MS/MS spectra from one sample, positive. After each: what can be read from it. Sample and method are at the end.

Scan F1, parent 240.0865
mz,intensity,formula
70.065,242,C4H8N+
72.081,586,C4H10N+
82.065,161,C5H8N+
84.081,208,C5H10N+
101.060,139,C5H9O2+
119.049,58,C8H7O+
136.076,530,C8H10NO+
137.079,99,
140.034,187,C6H6NO3+
151.039,133,C8H7O3+ (loss of C3H7NO2)
154.049,103,C7H8NO3+ (loss of C4H6O2)
161.060,224,C10H9O2+ (loss of CH5NO3)
165.055,186,C9H9O3+ (loss of C2H5NO2)
165.103,96,
166.062,147,C9H10O3+•
167.070,269,C9H11O3+ (loss of C2H3NO2)
176.071,94,C10H10NO2+ (loss of CH2O2 + H2O)
178.122,53,
179.082,176,
179.154,123,
180.065,124,C9H10NO3+ (loss of C2H4O2)
182.081,184,C9H12NO3+ (loss of C2H2O2)
193.096,204,
193.931,106,
194.081,565,C10H12NO3+ (loss of CH2O2)
195.113,101,
204.065,88,C11H10NO3+ (loss of 2 H2O)
221.092,440,
221.127,170,
222.076,376,C11H12NO4+ (loss of H2O)
222.094,76,
222.128,54,
223.060,445,C11H11O5+ (loss of NH3)
223.108,181,
223.145,99,
240.086,999,C11H14NO5+ (precursor)
Call: C11H14NO5+; most likely C11H13NO5 as [M+H]+. No structure assigned. Estimated probability 0.84. RT 0.4 min.

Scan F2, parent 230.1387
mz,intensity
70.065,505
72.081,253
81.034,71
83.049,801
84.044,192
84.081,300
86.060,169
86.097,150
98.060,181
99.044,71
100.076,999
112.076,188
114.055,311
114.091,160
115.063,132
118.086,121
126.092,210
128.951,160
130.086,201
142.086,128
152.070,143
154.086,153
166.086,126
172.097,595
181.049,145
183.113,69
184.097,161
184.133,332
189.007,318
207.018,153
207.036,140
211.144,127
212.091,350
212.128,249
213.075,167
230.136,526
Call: Unassigned. RT 0.4 min.

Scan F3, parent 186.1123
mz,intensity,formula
55.935,41,
56.965,28,
68.050,112,C4H6N+
70.065,160,C4H8N+
72.081,25,
81.033,25,
84.045,46,C4H6NO+
84.081,76,C5H10N+
84.960,87,
86.096,26,
90.948,47,
95.049,27,
97.029,23,
97.076,23,
98.060,61,C5H8NO+ (loss of C4H8O2)
105.935,28,
112.076,40,C6H10NO+ (loss of C3H6O2)
114.055,999,C5H8NO2+ (loss of C4H8O)
119.975,25,
123.092,33,
123.945,37,
126.055,77,C6H8NO2+ (loss of C3H8O)
126.092,23,
128.951,63,
136.076,34,
140.071,67,C7H10NO2+ (loss of C2H6O)
142.085,21,
144.066,34,
146.962,55,
154.086,82,C8H12NO2+ (loss of CH4O)
163.940,44,
167.118,146,
168.065,65,
168.102,113,C9H14NO2+ (loss of H2O)
181.951,36,
186.112,158,C9H16NO3+ (precursor)
Call: The ion is C9H16NO3+. Estimated probability 0.99. RT 0.4 min.

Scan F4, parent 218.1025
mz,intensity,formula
55.055,64,C4H7+
56.050,27,
70.065,81,C4H8N+
72.081,999,C4H10N+
73.084,78,
74.060,65,C3H8NO+
84.044,23,
84.081,74,C5H10N+
85.028,87,C4H5O2+
86.097,22,
87.044,23,
88.039,46,C3H6NO2+
100.076,32,
101.060,50,C5H9O2+
102.055,39,
112.076,42,C6H10NO+
114.055,34,
116.071,74,C5H10NO2+
118.086,54,C5H12NO2+
126.091,126,C7H12NO+ (loss of C2H4O4)
130.086,207,C6H12NO2+ (loss of C3H4O3)
140.071,30,
142.050,30,
142.087,38,
154.086,40,
154.942,47,
160.097,49,C7H14NO3+ (loss of C2H2O2)
172.097,60,C8H14NO3+ (loss of CH2O2)
172.133,61,
172.954,176,
182.081,46,C9H12NO3+ (loss of 2 H2O)
190.953,51,
190.964,41,
200.092,68,C9H14NO4+ (loss of H2O)
200.128,64,
218.102,67,C9H16NO5+ (precursor)
Call: C9H16NO5+; most likely C9H15NO5 as [M+H]+. No structure assigned. Estimated probability 0.75. RT 0.4 min.

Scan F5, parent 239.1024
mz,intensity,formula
70.065,202,C4H8N+
72.081,220,C4H10N+
82.065,123,C5H8N+
84.081,118,C5H10N+
89.060,42,C4H9O2+
114.055,82,C5H8NO2+
118.065,36,C8H8N+
130.086,37,C6H12NO2+
136.076,581,C8H10NO+
139.086,41,C7H11N2O+
140.034,86,C6H6NO3+ (loss of C5H9NO)
148.076,41,C9H10NO+ (loss of C2H5NO3)
161.060,77,C10H9O2+ (loss of CH6N2O2)
165.054,182,C9H9O3+ (loss of C2H6N2O)
165.102,42,C9H13N2O+ (loss of C2H2O3)
166.062,36,
167.070,75,C9H11O3+ (loss of C2H4N2O)
171.922,93,
176.107,37,
178.123,40,
179.082,185,C9H11N2O2+ (loss of C2H4O2)
179.117,37,
182.080,230,C9H12NO3+ (loss of C2H3NO)
188.925,45,
193.097,273,C10H13N2O2+ (loss of CH2O2)
193.930,38,
194.081,364,C10H12NO3+ (loss of CH3NO)
207.113,100,
211.941,92,
215.912,43,
221.092,470,C11H13N2O3+ (loss of H2O)
221.128,250,
222.076,154,C11H12NO4+ (loss of NH3)
223.060,99,
233.922,85,
239.102,999,C11H15N2O4+ (precursor)
Call: The ion is C11H15N2O4+. Estimated probability 1.00. RT 0.4 min.

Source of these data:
Sample origin: Homo sapiens
Mass spectrometer: Q Exactive
Preparation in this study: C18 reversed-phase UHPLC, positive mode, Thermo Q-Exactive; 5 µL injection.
Time: 10:00
Method: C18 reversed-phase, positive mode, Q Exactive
Study: SEED - - part 1 Jan 2018
Keywords: SEED, Human
Repository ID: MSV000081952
